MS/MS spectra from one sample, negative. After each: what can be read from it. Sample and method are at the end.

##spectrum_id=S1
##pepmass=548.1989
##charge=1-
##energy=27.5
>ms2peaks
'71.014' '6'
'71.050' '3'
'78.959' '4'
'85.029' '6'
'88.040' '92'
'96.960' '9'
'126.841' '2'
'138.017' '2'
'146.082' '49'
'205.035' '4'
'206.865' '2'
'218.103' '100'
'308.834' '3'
Ion formula probably C23H34NO14-.
Fragment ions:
m/z 218.103 C9H16NO5-
m/z 146.082 C6H12NO3-
m/z 88.040 C3H6NO2-
m/z 85.029 C4H5O2-
m/z 71.014 C3H3O2-

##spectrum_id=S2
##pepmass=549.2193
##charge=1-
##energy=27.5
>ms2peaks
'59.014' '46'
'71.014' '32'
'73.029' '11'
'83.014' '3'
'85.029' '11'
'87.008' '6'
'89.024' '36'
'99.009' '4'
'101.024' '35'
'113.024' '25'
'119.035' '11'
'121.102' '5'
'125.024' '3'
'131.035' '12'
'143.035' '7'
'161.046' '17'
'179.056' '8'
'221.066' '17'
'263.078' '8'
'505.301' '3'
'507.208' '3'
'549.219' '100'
Composition C24H37O14-; not identified further. Likely class: Fatty Acyls.
Fragment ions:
m/z 549.219 C24H37O14- precursor
m/z 507.208 C22H35O13-
m/z 263.078 C10H15O8-
m/z 221.066 C8H13O7-
m/z 179.056 C6H11O6-
m/z 161.046 C6H9O5-
m/z 143.035 C6H7O4-
m/z 131.035 C5H7O4-
m/z 125.024 C6H5O3-
m/z 121.102 C9H13-
m/z 119.035 C4H7O4-
m/z 113.024 C5H5O3-
m/z 101.024 C4H5O3-
m/z 99.009 C4H3O3-
m/z 89.024 C3H5O3-
m/z 87.008 C3H3O3-
m/z 85.029 C4H5O2-
m/z 83.014 C4H3O2-
m/z 73.029 C3H5O2-
m/z 71.014 C3H3O2-
m/z 59.014 C2H3O2-

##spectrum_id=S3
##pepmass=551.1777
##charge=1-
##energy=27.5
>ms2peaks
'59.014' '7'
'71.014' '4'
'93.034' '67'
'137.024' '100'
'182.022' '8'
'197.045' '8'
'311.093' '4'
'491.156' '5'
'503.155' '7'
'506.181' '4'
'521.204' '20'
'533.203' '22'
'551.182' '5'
C26H31O13-; most likely C26H32O13 as [M-H]-. No structure assigned.
Fragment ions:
m/z 551.182 C26H31O13- precursor
m/z 503.155 C25H27O11-
m/z 491.156 C24H27O11-
m/z 197.045 C9H9O5-
m/z 137.024 C7H5O3-
m/z 93.034 C6H5O-
m/z 71.014 C3H3O2-
m/z 59.014 C2H3O2-

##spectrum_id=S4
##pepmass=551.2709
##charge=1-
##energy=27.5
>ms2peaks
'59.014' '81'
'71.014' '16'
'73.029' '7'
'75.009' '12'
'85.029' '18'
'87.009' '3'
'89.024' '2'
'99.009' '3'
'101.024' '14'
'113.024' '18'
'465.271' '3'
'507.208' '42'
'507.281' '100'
C25H43O13-; most likely C25H44O13 as [M-H]-. No structure assigned.
Fragment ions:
m/z 507.281 C24H43O11-
m/z 507.208 C22H35O13-
m/z 113.024 C5H5O3-
m/z 101.024 C4H5O3-
m/z 85.029 C4H5O2-
m/z 75.009 C2H3O3-
m/z 73.029 C3H5O2-
m/z 71.014 C3H3O2-
m/z 59.014 C2H3O2-

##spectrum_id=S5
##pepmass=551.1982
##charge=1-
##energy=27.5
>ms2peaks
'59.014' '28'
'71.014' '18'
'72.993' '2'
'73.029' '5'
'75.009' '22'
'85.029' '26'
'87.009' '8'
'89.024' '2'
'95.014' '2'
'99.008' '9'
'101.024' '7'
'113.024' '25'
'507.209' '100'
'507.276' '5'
C23H35O15-; most likely C23H36O15 as [M-H]-. No structure assigned.
Fragment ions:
m/z 507.209 C22H35O13-
m/z 113.024 C5H5O3-
m/z 101.024 C4H5O3-
m/z 99.008 C4H3O3-
m/z 87.009 C3H3O3-
m/z 85.029 C4H5O2-
m/z 75.009 C2H3O3-
m/z 73.029 C3H5O2-
m/z 71.014 C3H3O2-
m/z 59.014 C2H3O2-

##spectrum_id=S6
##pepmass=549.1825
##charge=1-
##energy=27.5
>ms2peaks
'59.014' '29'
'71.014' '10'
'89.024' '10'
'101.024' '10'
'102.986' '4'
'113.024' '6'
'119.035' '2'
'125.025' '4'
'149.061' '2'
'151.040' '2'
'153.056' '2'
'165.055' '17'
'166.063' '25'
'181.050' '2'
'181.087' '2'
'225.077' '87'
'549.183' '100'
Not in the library, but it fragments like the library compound (COc1cc(O)cc(C)c1C(=O)OC1C(CO)OC(OC2C(O)C(O)C(O)C(O)C2O)C(O)C1O) offset by +44.0262 = +C2H4O. 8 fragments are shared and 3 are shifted. So [M-H]- of C23H34O15. Treat the relationship as a lead only. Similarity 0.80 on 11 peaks.
Fragment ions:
m/z 549.183 C23H33O15- precursor
m/z 225.077 C11H13O5-
m/z 181.087 C10H13O3-
m/z 181.050 C9H9O4-
m/z 166.063 C9H10O3-•
m/z 119.035 C4H7O4-
m/z 113.024 C5H5O3-
m/z 101.024 C4H5O3-
m/z 89.024 C3H5O3-
m/z 71.014 C3H3O2-
m/z 59.014 C2H3O2-

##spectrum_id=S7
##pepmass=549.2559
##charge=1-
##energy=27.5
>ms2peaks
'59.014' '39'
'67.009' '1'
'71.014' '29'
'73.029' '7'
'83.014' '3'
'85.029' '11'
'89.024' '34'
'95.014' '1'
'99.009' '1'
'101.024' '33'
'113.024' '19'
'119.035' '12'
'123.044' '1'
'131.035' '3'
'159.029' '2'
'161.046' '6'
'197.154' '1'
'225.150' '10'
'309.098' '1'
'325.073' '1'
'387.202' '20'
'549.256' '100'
Composition C25H41O13-; not identified further.
Fragment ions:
m/z 549.256 C25H41O13- precursor
m/z 387.202 C19H31O8-
m/z 225.150 C13H21O3-
m/z 161.046 C6H9O5-
m/z 131.035 C5H7O4-
m/z 119.035 C4H7O4-
m/z 113.024 C5H5O3-
m/z 101.024 C4H5O3-
m/z 89.024 C3H5O3-
m/z 85.029 C4H5O2-
m/z 83.014 C4H3O2-
m/z 73.029 C3H5O2-
m/z 71.014 C3H3O2-
m/z 59.014 C2H3O2-

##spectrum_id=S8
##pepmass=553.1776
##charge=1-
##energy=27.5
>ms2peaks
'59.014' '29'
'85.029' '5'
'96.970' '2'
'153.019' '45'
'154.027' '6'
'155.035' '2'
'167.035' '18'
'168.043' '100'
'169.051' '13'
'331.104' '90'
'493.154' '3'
Formula only (level 4): ion C22H33O16-; adduct uncertain.
Fragment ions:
m/z 331.104 C14H19O9-
m/z 169.051 C8H9O4-
m/z 168.043 C8H8O4-•
m/z 167.035 C8H7O4-
m/z 153.019 C7H5O4-
m/z 85.029 C4H5O2-
m/z 59.014 C2H3O2-

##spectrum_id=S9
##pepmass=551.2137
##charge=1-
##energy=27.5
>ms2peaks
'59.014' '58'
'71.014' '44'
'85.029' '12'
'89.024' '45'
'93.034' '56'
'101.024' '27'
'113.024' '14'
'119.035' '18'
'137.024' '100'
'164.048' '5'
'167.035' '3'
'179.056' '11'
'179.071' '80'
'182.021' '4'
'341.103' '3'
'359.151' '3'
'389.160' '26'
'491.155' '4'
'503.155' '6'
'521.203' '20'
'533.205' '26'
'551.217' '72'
C27H35O12-; most likely C27H36O12 as [M-H]-. No structure assigned.
Fragment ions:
m/z 551.217 C27H35O12- precursor
m/z 533.205 C27H33O11-
m/z 521.203 C26H33O11-
m/z 503.155 C25H27O11-
m/z 179.071 C10H11O3-
m/z 179.056 C6H11O6-
m/z 137.024 C7H5O3-
m/z 119.035 C4H7O4-
m/z 113.024 C5H5O3-
m/z 101.024 C4H5O3-
m/z 93.034 C6H5O-
m/z 89.024 C3H5O3-
m/z 85.029 C4H5O2-
m/z 71.014 C3H3O2-
m/z 59.014 C2H3O2-

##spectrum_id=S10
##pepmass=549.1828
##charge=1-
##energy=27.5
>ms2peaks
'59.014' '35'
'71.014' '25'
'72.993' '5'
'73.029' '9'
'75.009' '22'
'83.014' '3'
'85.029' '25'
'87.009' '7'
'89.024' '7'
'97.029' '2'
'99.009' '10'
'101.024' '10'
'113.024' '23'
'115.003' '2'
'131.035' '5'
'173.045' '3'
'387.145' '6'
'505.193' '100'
Ion formula probably C23H33O15-.
Fragment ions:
m/z 505.193 C22H33O13-
m/z 387.145 C21H23O7-
m/z 131.035 C5H7O4-
m/z 113.024 C5H5O3-
m/z 101.024 C4H5O3-
m/z 99.009 C4H3O3-
m/z 89.024 C3H5O3-
m/z 87.009 C3H3O3-
m/z 85.029 C4H5O2-
m/z 75.009 C2H3O3-
m/z 73.029 C3H5O2-
m/z 72.993 C2HO3-
m/z 71.014 C3H3O2-
m/z 59.014 C2H3O2-

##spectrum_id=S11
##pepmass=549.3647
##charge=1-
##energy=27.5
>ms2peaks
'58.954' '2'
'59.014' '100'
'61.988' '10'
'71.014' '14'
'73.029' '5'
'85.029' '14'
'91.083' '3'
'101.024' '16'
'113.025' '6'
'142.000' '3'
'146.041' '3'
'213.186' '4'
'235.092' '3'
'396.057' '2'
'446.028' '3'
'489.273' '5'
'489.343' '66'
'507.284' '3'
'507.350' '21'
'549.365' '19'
Composition C28H53O10-; not identified further.
Fragment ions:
m/z 549.365 C28H53O10- precursor
m/z 489.343 C26H49O8-
m/z 113.025 C5H5O3-
m/z 101.024 C4H5O3-
m/z 85.029 C4H5O2-
m/z 73.029 C3H5O2-
m/z 71.014 C3H3O2-
m/z 59.014 C2H3O2-

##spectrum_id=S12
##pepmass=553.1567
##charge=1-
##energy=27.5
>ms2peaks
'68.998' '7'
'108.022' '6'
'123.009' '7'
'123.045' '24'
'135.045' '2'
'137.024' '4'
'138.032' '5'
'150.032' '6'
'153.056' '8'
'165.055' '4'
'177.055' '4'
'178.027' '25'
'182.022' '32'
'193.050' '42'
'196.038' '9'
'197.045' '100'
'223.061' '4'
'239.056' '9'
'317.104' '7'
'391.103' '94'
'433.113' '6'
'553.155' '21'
C25H29O14-; most likely C25H30O14 as [M-H]-. No structure assigned.
Structure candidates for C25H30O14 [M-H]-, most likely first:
COc1cc(C(=O)C(CO)Oc2c(OC)cc(C(=O)OC3OC(CO)C(O)C(O)C3O)cc2OC)ccc1O (in silico): 0.08
COc1cc(C(=O)C(CO)Oc2c(OC)cc(C(=O)O)cc2OC)ccc1OC1OC(CO)C(O)C(O)C1O (in silico): 0.07
other: 0.85
Fragment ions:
m/z 553.155 C25H29O14- precursor
m/z 391.103 C19H19O9-
m/z 317.104 C17H17O6-
m/z 239.056 C11H11O6-
m/z 197.045 C9H9O5-
m/z 193.050 C10H9O4-
m/z 182.022 C8H6O5-•
m/z 178.027 C9H6O4-•
m/z 153.056 C8H9O3-
m/z 123.045 C7H7O2-
m/z 68.998 C3HO2-

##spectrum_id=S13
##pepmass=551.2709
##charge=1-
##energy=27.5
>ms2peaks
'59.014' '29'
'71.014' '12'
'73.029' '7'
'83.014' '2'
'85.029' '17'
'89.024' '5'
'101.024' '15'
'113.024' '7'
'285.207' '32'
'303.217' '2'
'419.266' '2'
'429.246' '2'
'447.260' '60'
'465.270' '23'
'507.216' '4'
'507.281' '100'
C25H43O13-; most likely C25H44O13 as [M-H]-. No structure assigned.
Fragment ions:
m/z 507.281 C24H43O11-
m/z 465.270 C22H41O10-
m/z 447.260 C22H39O9-
m/z 285.207 C16H29O4-
m/z 113.024 C5H5O3-
m/z 101.024 C4H5O3-
m/z 89.024 C3H5O3-
m/z 85.029 C4H5O2-
m/z 73.029 C3H5O2-
m/z 71.014 C3H3O2-
m/z 59.014 C2H3O2-

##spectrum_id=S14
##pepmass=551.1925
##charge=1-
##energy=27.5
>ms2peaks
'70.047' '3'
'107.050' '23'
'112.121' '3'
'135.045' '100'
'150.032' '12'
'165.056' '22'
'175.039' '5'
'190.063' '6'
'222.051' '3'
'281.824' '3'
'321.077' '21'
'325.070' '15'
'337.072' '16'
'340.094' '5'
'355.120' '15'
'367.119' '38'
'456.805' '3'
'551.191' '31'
Composition C30H31O10-; not identified further.
Fragment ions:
m/z 551.191 C30H31O10- precursor
m/z 367.119 C21H19O6-
m/z 355.120 C20H19O6-
m/z 337.072 C19H13O6-
m/z 321.077 C19H13O5-
m/z 165.056 C9H9O3-
m/z 150.032 C8H6O3-•
m/z 135.045 C8H7O2-
m/z 107.050 C7H7O-

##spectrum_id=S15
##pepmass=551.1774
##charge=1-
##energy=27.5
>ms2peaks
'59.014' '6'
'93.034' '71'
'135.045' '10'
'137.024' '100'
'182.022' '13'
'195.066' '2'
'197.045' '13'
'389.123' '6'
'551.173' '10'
C26H31O13-; most likely C26H32O13 as [M-H]-. No structure assigned.
Fragment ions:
m/z 551.173 C26H31O13- precursor
m/z 197.045 C9H9O5-
m/z 182.022 C8H6O5-•
m/z 137.024 C7H5O3-
m/z 135.045 C8H7O2-
m/z 93.034 C6H5O-
m/z 59.014 C2H3O2-

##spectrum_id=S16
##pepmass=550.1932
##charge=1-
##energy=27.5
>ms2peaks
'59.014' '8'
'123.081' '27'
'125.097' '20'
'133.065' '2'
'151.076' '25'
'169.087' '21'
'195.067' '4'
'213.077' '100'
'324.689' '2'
Formula only (level 4): C26H33NO12, [M-H]-.
Fragment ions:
m/z 213.077 C10H13O5-
m/z 169.087 C9H13O3-
m/z 151.076 C9H11O2-
m/z 125.097 C8H13O-
m/z 123.081 C8H11O-
m/z 59.014 C2H3O2-

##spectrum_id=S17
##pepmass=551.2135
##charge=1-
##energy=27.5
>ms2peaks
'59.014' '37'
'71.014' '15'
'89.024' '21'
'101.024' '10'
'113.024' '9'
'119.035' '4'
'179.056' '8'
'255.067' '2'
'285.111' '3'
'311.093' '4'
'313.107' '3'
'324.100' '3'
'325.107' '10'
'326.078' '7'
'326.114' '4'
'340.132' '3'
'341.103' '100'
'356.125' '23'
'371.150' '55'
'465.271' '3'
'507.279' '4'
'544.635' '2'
C27H35O12-; most likely C27H36O12 as [M-H]-. No structure assigned.
Fragment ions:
m/z 371.150 C21H23O6-
m/z 341.103 C19H17O6-
m/z 179.056 C6H11O6-
m/z 119.035 C4H7O4-
m/z 113.024 C5H5O3-
m/z 101.024 C4H5O3-
m/z 89.024 C3H5O3-
m/z 71.014 C3H3O2-
m/z 59.014 C2H3O2-

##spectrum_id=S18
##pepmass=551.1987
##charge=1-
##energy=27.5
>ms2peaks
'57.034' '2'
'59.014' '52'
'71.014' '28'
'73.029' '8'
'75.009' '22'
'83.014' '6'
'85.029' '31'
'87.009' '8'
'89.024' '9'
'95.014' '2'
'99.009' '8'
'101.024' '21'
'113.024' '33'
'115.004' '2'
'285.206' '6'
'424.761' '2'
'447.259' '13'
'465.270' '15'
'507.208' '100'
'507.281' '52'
C23H35O15-; most likely C23H36O15 as [M-H]-. No structure assigned.
Fragment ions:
m/z 507.208 C22H35O13-
m/z 113.024 C5H5O3-
m/z 101.024 C4H5O3-
m/z 99.009 C4H3O3-
m/z 89.024 C3H5O3-
m/z 87.009 C3H3O3-
m/z 85.029 C4H5O2-
m/z 83.014 C4H3O2-
m/z 75.009 C2H3O3-
m/z 73.029 C3H5O2-
m/z 71.014 C3H3O2-
m/z 59.014 C2H3O2-

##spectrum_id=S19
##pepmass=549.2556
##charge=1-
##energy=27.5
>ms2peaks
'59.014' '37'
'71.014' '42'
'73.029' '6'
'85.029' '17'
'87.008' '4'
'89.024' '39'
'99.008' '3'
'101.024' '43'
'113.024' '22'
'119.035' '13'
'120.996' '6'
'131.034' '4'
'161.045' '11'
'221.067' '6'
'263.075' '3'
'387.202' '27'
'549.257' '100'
Composition C25H41O13-; not identified further.
Fragment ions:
m/z 549.257 C25H41O13- precursor
m/z 387.202 C19H31O8-
m/z 221.067 C8H13O7-
m/z 161.045 C6H9O5-
m/z 131.034 C5H7O4-
m/z 119.035 C4H7O4-
m/z 113.024 C5H5O3-
m/z 101.024 C4H5O3-
m/z 99.008 C4H3O3-
m/z 89.024 C3H5O3-
m/z 87.008 C3H3O3-
m/z 85.029 C4H5O2-
m/z 73.029 C3H5O2-
m/z 71.014 C3H3O2-
m/z 59.014 C2H3O2-

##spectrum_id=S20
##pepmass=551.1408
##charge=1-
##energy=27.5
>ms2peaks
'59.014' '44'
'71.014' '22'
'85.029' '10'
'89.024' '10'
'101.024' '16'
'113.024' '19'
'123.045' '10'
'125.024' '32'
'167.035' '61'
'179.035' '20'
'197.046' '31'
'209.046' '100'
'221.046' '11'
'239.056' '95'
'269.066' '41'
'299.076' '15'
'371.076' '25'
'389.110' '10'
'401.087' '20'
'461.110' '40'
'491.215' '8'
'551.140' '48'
C25H27O14-; most likely C25H28O14 as [M-H]-. No structure assigned.
Fragment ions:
m/z 551.140 C25H27O14- precursor
m/z 461.110 C22H21O11-
m/z 389.110 C16H21O11-
m/z 269.066 C12H13O7-
m/z 239.056 C11H11O6-
m/z 221.046 C11H9O5-
m/z 209.046 C10H9O5-
m/z 197.046 C9H9O5-
m/z 179.035 C9H7O4-
m/z 167.035 C8H7O4-
m/z 125.024 C6H5O3-
m/z 123.045 C7H7O2-
m/z 113.024 C5H5O3-
m/z 101.024 C4H5O3-
m/z 89.024 C3H5O3-
m/z 85.029 C4H5O2-
m/z 71.014 C3H3O2-
m/z 59.014 C2H3O2-

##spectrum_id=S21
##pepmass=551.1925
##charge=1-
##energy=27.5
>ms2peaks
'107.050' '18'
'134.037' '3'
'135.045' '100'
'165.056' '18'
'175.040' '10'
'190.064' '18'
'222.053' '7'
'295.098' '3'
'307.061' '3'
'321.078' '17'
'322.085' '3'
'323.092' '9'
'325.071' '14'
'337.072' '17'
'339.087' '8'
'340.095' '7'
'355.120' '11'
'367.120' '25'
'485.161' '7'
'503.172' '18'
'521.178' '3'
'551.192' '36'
Composition C30H31O10-; not identified further.
Fragment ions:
m/z 551.192 C30H31O10- precursor
m/z 503.172 C29H27O8-
m/z 485.161 C29H25O7-
m/z 367.120 C21H19O6-
m/z 355.120 C20H19O6-
m/z 339.087 C19H15O6-
m/z 337.072 C19H13O6-
m/z 321.078 C19H13O5-
m/z 190.064 C11H10O3-•
m/z 175.040 C10H7O3-
m/z 165.056 C9H9O3-
m/z 135.045 C8H7O2-
m/z 107.050 C7H7O-

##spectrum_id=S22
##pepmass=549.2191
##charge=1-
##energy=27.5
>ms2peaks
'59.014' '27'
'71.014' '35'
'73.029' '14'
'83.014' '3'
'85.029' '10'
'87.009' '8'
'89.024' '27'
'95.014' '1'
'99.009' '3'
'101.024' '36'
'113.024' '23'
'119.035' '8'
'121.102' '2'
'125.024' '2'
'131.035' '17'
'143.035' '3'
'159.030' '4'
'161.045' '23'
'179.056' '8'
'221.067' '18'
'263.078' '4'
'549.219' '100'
Composition C24H37O14-; not identified further.
Fragment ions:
m/z 549.219 C24H37O14- precursor
m/z 263.078 C10H15O8-
m/z 221.067 C8H13O7-
m/z 179.056 C6H11O6-
m/z 161.045 C6H9O5-
m/z 159.030 C6H7O5-
m/z 143.035 C6H7O4-
m/z 131.035 C5H7O4-
m/z 125.024 C6H5O3-
m/z 121.102 C9H13-
m/z 119.035 C4H7O4-
m/z 113.024 C5H5O3-
m/z 101.024 C4H5O3-
m/z 99.009 C4H3O3-
m/z 89.024 C3H5O3-
m/z 87.009 C3H3O3-
m/z 85.029 C4H5O2-
m/z 83.014 C4H3O2-
m/z 73.029 C3H5O2-
m/z 71.014 C3H3O2-
m/z 59.014 C2H3O2-

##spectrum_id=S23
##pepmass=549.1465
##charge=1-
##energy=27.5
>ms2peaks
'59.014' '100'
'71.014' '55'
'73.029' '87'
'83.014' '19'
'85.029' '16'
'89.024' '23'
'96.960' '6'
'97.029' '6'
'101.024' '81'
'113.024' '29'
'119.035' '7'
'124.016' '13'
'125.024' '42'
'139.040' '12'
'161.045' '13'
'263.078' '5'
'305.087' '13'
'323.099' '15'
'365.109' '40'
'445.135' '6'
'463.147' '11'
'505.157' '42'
Composition C22H29O16-; not identified further.
Fragment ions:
m/z 505.157 C21H29O14-
m/z 463.147 C19H27O13-
m/z 445.135 C19H25O12-
m/z 365.109 C14H21O11-
m/z 323.099 C12H19O10-
m/z 263.078 C10H15O8-
m/z 161.045 C6H9O5-
m/z 139.040 C7H7O3-
m/z 125.024 C6H5O3-
m/z 124.016 C6H4O3-•
m/z 119.035 C4H7O4-
m/z 113.024 C5H5O3-
m/z 101.024 C4H5O3-
m/z 97.029 C5H5O2-
m/z 89.024 C3H5O3-
m/z 85.029 C4H5O2-
m/z 83.014 C4H3O2-
m/z 73.029 C3H5O2-
m/z 71.014 C3H3O2-
m/z 59.014 C2H3O2-

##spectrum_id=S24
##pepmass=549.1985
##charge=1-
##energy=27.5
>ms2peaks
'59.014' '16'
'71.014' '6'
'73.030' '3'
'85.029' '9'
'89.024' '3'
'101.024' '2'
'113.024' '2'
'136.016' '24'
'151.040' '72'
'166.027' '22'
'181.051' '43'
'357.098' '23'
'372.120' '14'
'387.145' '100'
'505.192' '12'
C27H33O12-; most likely C27H34O12 as [M-H]-. No structure assigned. Likely class: Lignan glycosides.
Structure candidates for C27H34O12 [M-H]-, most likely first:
Eucommin A, COc1cc(C2OCC3C(c4cc(OC)c(OC5OC(CO)C(O)C(O)C5O)c(OC)c4)OCC23)ccc1O: 0.16
Isoeucommin A, COc1cc(C2OCC3C(c4cc(OC)c(O)c(OC)c4)OCC23)ccc1OC1OC(CO)C(O)C(O)C1O: 0.06
other: 0.78
Fragment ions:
m/z 387.145 C21H23O7-
m/z 357.098 C19H17O7-
m/z 181.051 C9H9O4-
m/z 166.027 C8H6O4-•
m/z 151.040 C8H7O3-
m/z 136.016 C7H4O3-•
m/z 85.029 C4H5O2-
m/z 71.014 C3H3O2-
m/z 59.014 C2H3O2-

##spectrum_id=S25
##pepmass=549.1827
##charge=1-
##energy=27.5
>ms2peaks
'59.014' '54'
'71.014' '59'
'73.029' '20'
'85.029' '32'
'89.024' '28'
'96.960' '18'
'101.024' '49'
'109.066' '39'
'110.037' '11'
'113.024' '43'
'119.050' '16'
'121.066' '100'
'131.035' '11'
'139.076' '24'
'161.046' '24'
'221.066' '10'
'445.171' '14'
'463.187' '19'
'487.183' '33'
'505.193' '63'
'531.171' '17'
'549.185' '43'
Composition C23H33O15-; not identified further.
Fragment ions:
m/z 549.185 C23H33O15- precursor
m/z 531.171 C23H31O14-
m/z 505.193 C22H33O13-
m/z 487.183 C22H31O12-
m/z 445.171 C20H29O11-
m/z 221.066 C8H13O7-
m/z 161.046 C6H9O5-
m/z 139.076 C8H11O2-
m/z 131.035 C5H7O4-
m/z 121.066 C8H9O-
m/z 119.050 C8H7O-
m/z 113.024 C5H5O3-
m/z 110.037 C6H6O2-•
m/z 109.066 C7H9O-
m/z 101.024 C4H5O3-
m/z 89.024 C3H5O3-
m/z 85.029 C4H5O2-
m/z 73.029 C3H5O2-
m/z 71.014 C3H3O2-
m/z 59.014 C2H3O2-

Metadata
Study organism: Selaginella moellendorffii
Instrument: Q Exactive
Study: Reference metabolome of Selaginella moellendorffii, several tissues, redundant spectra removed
